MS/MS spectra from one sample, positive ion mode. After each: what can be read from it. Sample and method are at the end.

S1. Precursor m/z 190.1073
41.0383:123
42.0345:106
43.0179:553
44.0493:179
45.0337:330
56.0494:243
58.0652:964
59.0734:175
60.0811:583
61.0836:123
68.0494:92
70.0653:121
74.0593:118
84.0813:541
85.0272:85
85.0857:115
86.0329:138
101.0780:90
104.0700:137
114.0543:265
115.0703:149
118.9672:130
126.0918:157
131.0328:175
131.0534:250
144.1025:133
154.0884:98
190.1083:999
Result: Ion formula C8H16NO4+; adduct and structure open.
Fragment ions: m/z 190.1083 C8H16NO4+ (precursor); m/z 144.1025 C7H14NO2+; m/z 126.0918 C7H12NO+; m/z 114.0543 C5H8NO2+; m/z 104.0700 C4H10NO2+; m/z 84.0813 C5H10N+; m/z 74.0593 C3H8NO+; m/z 70.0653 C4H8N+; m/z 68.0494 C4H6N+; m/z 60.0811 C3H10N+; m/z 58.0652 C3H8N+; m/z 56.0494 C3H6N+; m/z 45.0337 C2H5O+; m/z 44.0493 C2H6N+; m/z 43.0179 C2H3O+; m/z 42.0345 C2H4N+; m/z 41.0383 C3H5+

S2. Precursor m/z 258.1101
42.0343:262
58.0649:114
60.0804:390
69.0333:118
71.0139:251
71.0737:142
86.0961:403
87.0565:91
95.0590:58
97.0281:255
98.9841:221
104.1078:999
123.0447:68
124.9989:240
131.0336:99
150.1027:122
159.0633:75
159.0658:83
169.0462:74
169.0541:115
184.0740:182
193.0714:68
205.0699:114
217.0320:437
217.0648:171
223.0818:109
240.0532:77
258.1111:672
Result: Ion formula C8H21NO6P+; adduct and structure open. Class: Glycerophospholipids.
Fragment ions: m/z 258.1111 C8H21NO6P+ (precursor); m/z 184.0740 C5H15NO4P+; m/z 124.9989 C2H6O4P+; m/z 123.0447 C7H7O2+; m/z 104.1078 C5H14NO+; m/z 98.9841 H4O4P+; m/z 97.0281 C5H5O2+; m/z 86.0961 C5H12N+; m/z 69.0333 C4H5O+; m/z 60.0804 C3H10N+; m/z 58.0649 C3H8N+; m/z 42.0343 C2H4N+

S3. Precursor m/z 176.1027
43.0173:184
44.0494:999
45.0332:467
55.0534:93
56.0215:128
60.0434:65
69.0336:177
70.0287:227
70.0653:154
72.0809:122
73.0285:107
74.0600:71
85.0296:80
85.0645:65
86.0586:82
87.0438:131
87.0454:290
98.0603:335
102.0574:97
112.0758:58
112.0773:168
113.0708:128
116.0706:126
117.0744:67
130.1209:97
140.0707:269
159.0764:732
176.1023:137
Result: Tentative composition C6H14N3O3+.
Fragment ions: m/z 176.1023 C6H14N3O3+ (precursor); m/z 159.0764 C6H11N2O3+; m/z 116.0706 C5H10NO2+; m/z 113.0708 C5H9N2O+; m/z 98.0603 C5H8NO+; m/z 87.0438 C4H7O2+; m/z 85.0645 C5H9O+; m/z 74.0600 C3H8NO+; m/z 73.0285 C3H5O2+; m/z 72.0809 C4H10N+; m/z 70.0653 C4H8N+; m/z 70.0287 C3H4NO+; m/z 69.0336 C4H5O+; m/z 60.0434 C2H6NO+; m/z 55.0534 C4H7+; m/z 45.0332 C2H5O+; m/z 44.0494 C2H6N+; m/z 43.0173 C2H3O+
Ranked candidates for C6H13N3O3 [M+H]+: 22% Citrulline, NC(=O)NCCCC(N)C(=O)O; 78% something else

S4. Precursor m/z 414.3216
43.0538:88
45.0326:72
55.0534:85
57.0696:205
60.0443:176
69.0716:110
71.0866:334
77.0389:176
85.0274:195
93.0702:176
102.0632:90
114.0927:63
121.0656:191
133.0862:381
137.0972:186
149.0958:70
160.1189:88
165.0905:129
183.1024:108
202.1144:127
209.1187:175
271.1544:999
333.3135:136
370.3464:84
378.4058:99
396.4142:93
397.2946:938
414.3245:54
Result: Ion formula C23H44NO5+; adduct and structure open.
Fragment ions: m/z 414.3245 C23H44NO5+ (precursor); m/z 397.2946 C23H41O5+; m/z 271.1544 C14H23O5+; m/z 183.1024 C10H15O3+; m/z 165.0905 C10H13O2+; m/z 149.0958 C10H13O+; m/z 121.0656 C8H9O+; m/z 93.0702 C7H9+; m/z 77.0389 C6H5+; m/z 60.0443 C2H6NO+; m/z 57.0696 C4H9+; m/z 55.0534 C4H7+; m/z 45.0326 C2H5O+; m/z 43.0538 C3H7+

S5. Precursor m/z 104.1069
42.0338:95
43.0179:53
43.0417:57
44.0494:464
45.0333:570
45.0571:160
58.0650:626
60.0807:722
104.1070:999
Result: [M]+, C5H14NO, C[N+](C)(C)CCO, Choline [level 2]. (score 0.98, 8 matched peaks) May be an in-source fragment of S2.
Fragment ions: m/z 104.1070 C5H14NO+ (precursor); m/z 60.0807 C3H10N+ protonated trimethylamine; m/z 58.0650 C3H8N+ dimethyliminium; m/z 45.0333 C2H5O+; m/z 44.0494 C2H6N+; m/z 43.0179 C2H3O+; m/z 42.0338 C2H4N+

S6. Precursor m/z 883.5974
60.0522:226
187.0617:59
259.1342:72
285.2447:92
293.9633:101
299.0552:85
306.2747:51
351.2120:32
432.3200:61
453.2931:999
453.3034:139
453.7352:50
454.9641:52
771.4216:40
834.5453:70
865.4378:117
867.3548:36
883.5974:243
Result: No confident match or formula.

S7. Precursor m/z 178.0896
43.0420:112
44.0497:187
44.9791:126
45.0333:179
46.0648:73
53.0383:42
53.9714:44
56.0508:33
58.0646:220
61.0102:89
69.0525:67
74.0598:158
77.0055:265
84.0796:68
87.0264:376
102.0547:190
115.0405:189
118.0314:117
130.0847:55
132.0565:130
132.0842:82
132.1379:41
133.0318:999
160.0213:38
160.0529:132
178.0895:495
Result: Likely formula C7H15NO2S ([M+H]+, ion C7H16NO2S+). Class: Carboxylic acids and derivatives.
Fragment ions: m/z 178.0895 C7H16NO2S+ (precursor); m/z 133.0318 C5H9O2S+; m/z 132.0842 C6H14NS+; m/z 118.0314 C4H8NOS+; m/z 102.0547 C4H8NO2+; m/z 87.0264 C4H7S+; m/z 77.0055 C2H5OS+; m/z 74.0598 C3H8NO+; m/z 61.0102 C2H5S+; m/z 58.0646 C3H8N+; m/z 53.0383 C4H5+; m/z 46.0648 C2H8N+; m/z 45.0333 C2H5O+; m/z 44.9791 CHS+; m/z 44.0497 C2H6N+

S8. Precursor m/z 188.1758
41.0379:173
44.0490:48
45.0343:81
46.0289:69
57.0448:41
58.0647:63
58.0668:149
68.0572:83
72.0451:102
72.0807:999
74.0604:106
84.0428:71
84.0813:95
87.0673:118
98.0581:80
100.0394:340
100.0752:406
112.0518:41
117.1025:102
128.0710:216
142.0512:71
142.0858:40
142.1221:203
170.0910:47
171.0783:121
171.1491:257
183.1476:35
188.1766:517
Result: Likely formula C9H21N3O ([M+H]+, ion C9H22N3O+).
Fragment ions: m/z 188.1766 C9H22N3O+ (precursor); m/z 171.1491 C9H19N2O+; m/z 142.1221 C8H16NO+; m/z 117.1025 C5H13N2O+; m/z 100.0752 C5H10NO+; m/z 84.0813 C5H10N+; m/z 74.0604 C3H8NO+; m/z 72.0807 C4H10N+; m/z 72.0451 C3H6NO+; m/z 58.0647 C3H8N+; m/z 57.0448 C2H5N2+; m/z 46.0289 CH4NO+; m/z 45.0343 C2H5O+; m/z 44.0490 C2H6N+; m/z 41.0379 C3H5+
Ranked candidates for C9H21N3O [M+H]+: 26% N1-Acetylspermidine, CC(=O)NCCCNCCCCN; 3% N-(4-aminobutyl)-3-(dimethylamino)propanamide, CN(C)CCC(=O)NCCCCN (in silico); 71% something else
